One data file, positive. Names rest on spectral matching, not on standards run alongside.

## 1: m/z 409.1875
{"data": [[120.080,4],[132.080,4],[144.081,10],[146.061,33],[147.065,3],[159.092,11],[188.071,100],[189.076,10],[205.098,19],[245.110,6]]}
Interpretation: The ion is C22H25N4O4+. Elutes at 1.9 min.
Peaks: m/z 144.081 C10H10N+; m/z 146.061 C9H8NO+; m/z 159.092 C10H11N2+; m/z 188.071 C11H10NO2+; m/z 205.098 C11H13N2O2+
Structure candidates for C11H12N2O2 [2M+H]+, most likely first: Tryptophan, NC(Cc1c[nH]c2ccccc12)C(=O)O, p=30%; something else, p=70%

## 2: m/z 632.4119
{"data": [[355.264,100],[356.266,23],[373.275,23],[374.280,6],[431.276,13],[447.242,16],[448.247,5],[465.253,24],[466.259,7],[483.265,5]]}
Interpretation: No confident match or formula. Elutes at 4.9 min.

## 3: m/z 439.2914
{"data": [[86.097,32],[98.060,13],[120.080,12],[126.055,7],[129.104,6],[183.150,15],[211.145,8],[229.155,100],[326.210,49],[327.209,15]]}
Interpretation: Ion C22H39N4O5+, likely [M+H]+ of C22H38N4O5; structure open. Elutes at 2.6 min.
Peaks: m/z 86.097 C5H12N+; m/z 98.060 C5H8NO+; m/z 120.080 C8H10N+; m/z 126.055 C6H8NO2+; m/z 183.150 C10H19N2O+; m/z 211.145 C11H19N2O2+; m/z 229.155 C11H21N2O3+; m/z 327.209 C20H27N2O2+
Structure candidates for C22H38N4O5 [M+H]+, most likely first: CC(C)CC(N)C(=O)N1CCCC1C(=O)N1CCCC1C(=O)NC(CC(C)C)C(=O)O, p=13%; CCC(C)C(N)C(=O)N1CCCC1C(=O)N1CCCC1C(=O)NC(CC(C)C)C(=O)O (in silico), p=6%; CCC(C)C(N)C(=O)N1CCCC1C(=O)N1CCCC1C(=O)NC(C(=O)O)C(C)CC (in silico), p=5%; CCC(C)C(NC(=O)C1CCCN1C(=O)C1CCCN1C(=O)C(N)CC(C)C)C(=O)O (in silico), p=4%; something else, p=72%

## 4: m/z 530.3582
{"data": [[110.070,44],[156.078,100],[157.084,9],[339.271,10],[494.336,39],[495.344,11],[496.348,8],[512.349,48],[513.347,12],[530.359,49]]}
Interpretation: C30H47N3O5, seen as [M+H]+. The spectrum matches His-DCA, CC(CCC(=O)NC(Cc1c[nH]cn1)C(=O)O)C1CCC2C3CCC4CC(O)CCC4(C)C3CC(O)C12C (MSI level 2). The spectrum does not separate it from His-HDCA (CC(CCC(=O)NC(Cc1c[nH]cn1)C(=O)O)C1CCC2C3CC(O)C4CC(O)CCC4(C)C3CCC12C). Elutes at 3.9 min.
Peaks: m/z 494.336 C30H44N3O3+ loss of 2 H2O; m/z 495.344 C30H45N3O3+•; m/z 512.349 C30H46N3O4+ loss of H2O; m/z 530.359 C30H48N3O5+ (precursor)

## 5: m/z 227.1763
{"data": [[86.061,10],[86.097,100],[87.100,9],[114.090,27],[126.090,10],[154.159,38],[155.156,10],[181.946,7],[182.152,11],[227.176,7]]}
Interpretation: The ion is C12H23N2O2+. Elutes at 3.2 min.
Peaks: m/z 86.061 C4H8NO+; m/z 86.097 C5H12N+; m/z 154.159 C10H20N+ loss of C2H3NO2; m/z 227.176 C12H23N2O2+ (precursor)

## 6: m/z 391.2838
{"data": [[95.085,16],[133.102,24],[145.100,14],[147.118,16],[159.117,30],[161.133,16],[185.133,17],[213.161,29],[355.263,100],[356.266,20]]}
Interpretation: The ion is C24H39O4+. Class: Steroids and steroid derivatives. Elutes at 4.8 min.
Peaks: m/z 95.085 C7H11+; m/z 133.102 C10H13+; m/z 147.118 C11H15+; m/z 159.117 C12H15+; m/z 161.133 C12H17+; m/z 185.133 C14H17+; m/z 355.263 C24H35O2+ loss of 2 H2O

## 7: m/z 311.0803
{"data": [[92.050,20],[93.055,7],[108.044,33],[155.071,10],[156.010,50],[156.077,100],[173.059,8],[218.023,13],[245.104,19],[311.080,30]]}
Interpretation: C12H14N4O4S, seen as [M+H]+. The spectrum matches Sulfadimethoxine, COc1cc(NS(=O)(=O)c2ccc(N)cc2)nc(OC)n1 (MSI level 2). Alternative with the same formula: Sulfadoxine (COc1ncnc(NS(=O)(=O)c2ccc(N)cc2)c1OC). Elutes at 3.3 min.
Peaks: m/z 92.050 C6H6N+; m/z 108.044 C6H6NO+; m/z 155.071 C8H11O3+; m/z 156.010 C4H4N4OS+•; m/z 156.077 C6H10N3O2+; m/z 218.023 C6H8N3O4S+ loss of C6H7N; m/z 245.104 C12H13N4O2+ loss of H2O2S; m/z 311.080 C12H15N4O4S+ (precursor)

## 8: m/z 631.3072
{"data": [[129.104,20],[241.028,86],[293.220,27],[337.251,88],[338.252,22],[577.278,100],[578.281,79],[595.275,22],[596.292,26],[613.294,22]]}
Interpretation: C29H38F3N10O3+ fits the precursor and fragments; [M+H]+ of C29H37F3N10O3. Structure not assigned. Elutes at 3.7 min.
Peaks: m/z 577.278 C29H32F3N10+ loss of 3 H2O; m/z 596.292 C29H36F2N9O3+ loss of H2FN; m/z 613.294 C29H36F3N10O2+ loss of H2O

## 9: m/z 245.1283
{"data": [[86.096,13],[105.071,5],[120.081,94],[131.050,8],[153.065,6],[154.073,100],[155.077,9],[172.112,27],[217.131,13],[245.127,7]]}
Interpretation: The ion is C14H17N2O2+. Elutes at 2.7 min.
Peaks: m/z 86.096 C5H12N+; m/z 120.081 C8H10N+; m/z 131.050 C9H7O+; m/z 154.073 C7H10N2O2+•; m/z 172.112 C12H14N+ loss of C2H3NO2; m/z 245.127 C14H17N2O2+ (precursor)

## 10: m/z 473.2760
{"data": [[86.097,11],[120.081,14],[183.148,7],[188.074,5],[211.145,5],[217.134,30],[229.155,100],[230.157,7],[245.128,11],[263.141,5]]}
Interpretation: Ion C25H37N4O5+, likely [M+H]+ of C25H36N4O5; structure open. Elutes at 2.8 min.
Peaks: m/z 86.097 C5H12N+; m/z 120.081 C8H10N+; m/z 183.148 C10H19N2O+; m/z 211.145 C11H19N2O2+; m/z 217.134 C13H17N2O+; m/z 229.155 C11H21N2O3+; m/z 245.128 C14H17N2O2+
Structure candidates for C25H36N4O5 [M+H]+, most likely first: CCC(C)C(NC(=O)C1CCCN1C(=O)C(Cc1ccccc1)NC(=O)C1CCCN1)C(=O)O (in silico), p=19%; CC(C)CC(NC(=O)C1CCCN1C(=O)C(Cc1ccccc1)NC(=O)C1CCCN1)C(=O)O (in silico), p=3%; something else, p=78%

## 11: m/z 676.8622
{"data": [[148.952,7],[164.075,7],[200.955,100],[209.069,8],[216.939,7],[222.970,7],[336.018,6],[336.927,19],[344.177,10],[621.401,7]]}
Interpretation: No confident match or formula. Elutes at 6.4 min.

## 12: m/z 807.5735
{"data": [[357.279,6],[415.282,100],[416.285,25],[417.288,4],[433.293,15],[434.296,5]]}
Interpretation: The ion is C48H80NaO8+. Elutes at 5.9 min.
Peaks: m/z 357.279 C24H37O2+; m/z 415.282 C24H40NaO4+

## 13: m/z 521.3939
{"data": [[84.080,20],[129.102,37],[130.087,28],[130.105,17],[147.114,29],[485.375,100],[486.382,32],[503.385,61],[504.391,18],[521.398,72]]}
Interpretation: Level 3: C30H52N2O5 | [M+H]+ | Lys-DCA or isomer | C(CN)CCC(NC(=O)CCC(C)C1CCC2C3CCC4CC(O)CCC4(C)C3CC(O)C12C)C(=O)O The isomer Lys-CDCA (CC(CCC(=O)NC(CCCCN)C(=O)O)C1CCC2C3C(O)CC4CC(O)CCC4(C)C3CCC12C) fits about as well. Elutes at 3.9 min.
Peaks: m/z 84.080 C5H10N+; m/z 129.102 C6H13N2O+; m/z 147.114 C6H15N2O2+; m/z 485.375 C30H49N2O3+ loss of 2 H2O; m/z 486.382 C30H50N2O3+•; m/z 503.385 C30H51N2O4+ loss of H2O; m/z 521.398 C30H53N2O5+ (precursor)

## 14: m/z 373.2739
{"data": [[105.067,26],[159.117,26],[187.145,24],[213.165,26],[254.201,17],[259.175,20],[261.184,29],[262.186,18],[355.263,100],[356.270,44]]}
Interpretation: The ion is C24H37O3+. Elutes at 5.6 min.
Peaks: m/z 159.117 C12H15+; m/z 213.165 C16H21+; m/z 355.263 C24H35O2+ loss of H2O; m/z 356.270 C24H36O2+•

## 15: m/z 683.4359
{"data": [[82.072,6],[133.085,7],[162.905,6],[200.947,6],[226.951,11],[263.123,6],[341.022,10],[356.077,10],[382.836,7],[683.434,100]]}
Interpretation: Unassigned. Elutes at 6.6 min.

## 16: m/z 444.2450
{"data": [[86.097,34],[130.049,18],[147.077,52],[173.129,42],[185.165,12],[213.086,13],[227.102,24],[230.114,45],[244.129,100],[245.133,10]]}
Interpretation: Ion C19H34N5O7+, likely [M+H]+ of C19H33N5O7; structure open. Elutes at 2.2 min.
Peaks: m/z 86.097 C5H12N+; m/z 130.049 C5H8NO3+; m/z 147.077 C5H11N2O3+; m/z 173.129 C8H17N2O2+; m/z 185.165 C10H21N2O+; m/z 227.102 C10H15N2O4+; m/z 230.114 C9H16N3O4+; m/z 244.129 C10H18N3O4+

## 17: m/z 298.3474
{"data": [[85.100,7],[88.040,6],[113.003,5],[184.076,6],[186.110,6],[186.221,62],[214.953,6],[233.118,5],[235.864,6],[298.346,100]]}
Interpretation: The ion is C20H44N+. Elutes at 5.8 min.
Peaks: m/z 85.100 C6H13+; m/z 186.221 C12H28N+; m/z 298.346 C20H44N+ (precursor)

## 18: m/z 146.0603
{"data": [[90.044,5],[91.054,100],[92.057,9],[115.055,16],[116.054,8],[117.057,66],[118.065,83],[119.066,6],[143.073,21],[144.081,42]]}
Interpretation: The ion is C9H8NO+. Class: Indoles and derivatives. Elutes at 2.0 min.
Peaks: m/z 91.054 C7H7+ loss of C2HNO; m/z 117.057 C8H7N+•; m/z 118.065 C8H8N+ loss of CO

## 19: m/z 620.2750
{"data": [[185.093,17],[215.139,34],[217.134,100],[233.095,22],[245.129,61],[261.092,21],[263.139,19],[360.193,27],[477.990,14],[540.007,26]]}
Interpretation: Ion C29H42N5O8S+, likely [M+H]+ of C29H41N5O8S; structure open. Class: Polypeptides. Elutes at 2.7 min.
Peaks: m/z 185.093 C8H13N2O3+; m/z 215.139 C10H19N2O3+; m/z 217.134 C13H17N2O+; m/z 233.095 C9H17N2O3S+; m/z 245.129 C14H17N2O2+; m/z 263.139 C14H19N2O3+
Structure candidates for C29H41N5O8S [M+H]+, most likely first: CSCCC(NC(=O)C(N)CCC(=O)O)C(=O)N1CCCC1C(=O)NC(Cc1ccccc1)C(=O)N1CCCC1C(=O)O (in silico), p=23%; something else, p=77%

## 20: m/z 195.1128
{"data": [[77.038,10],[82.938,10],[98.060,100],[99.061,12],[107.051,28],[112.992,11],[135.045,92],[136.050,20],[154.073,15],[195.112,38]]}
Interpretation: The ion is C10H15N2O2+. Elutes at 2.1 min.
Peaks: m/z 77.038 C6H5+; m/z 98.060 C5H8NO+ loss of C5H7NO; m/z 135.045 C8H7O2+ loss of C2H8N2; m/z 154.073 C7H10N2O2+•; m/z 195.112 C10H15N2O2+ (precursor)

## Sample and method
Species: Lachnospiraceae bacterium oral taxon 500
Instrument: maXis
Study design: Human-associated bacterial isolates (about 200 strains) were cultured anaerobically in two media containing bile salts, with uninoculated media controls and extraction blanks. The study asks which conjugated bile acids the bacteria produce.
Sample: extract: methanol; time: 72 h anaerobic incubation; strain: Lachnospiraceae sp. F0167; material: bacterial culture; medium: reinforced clostridial medium with bile salts; method: polar C18 reverse phase, positive ESI, maXis Q-ToF
Study: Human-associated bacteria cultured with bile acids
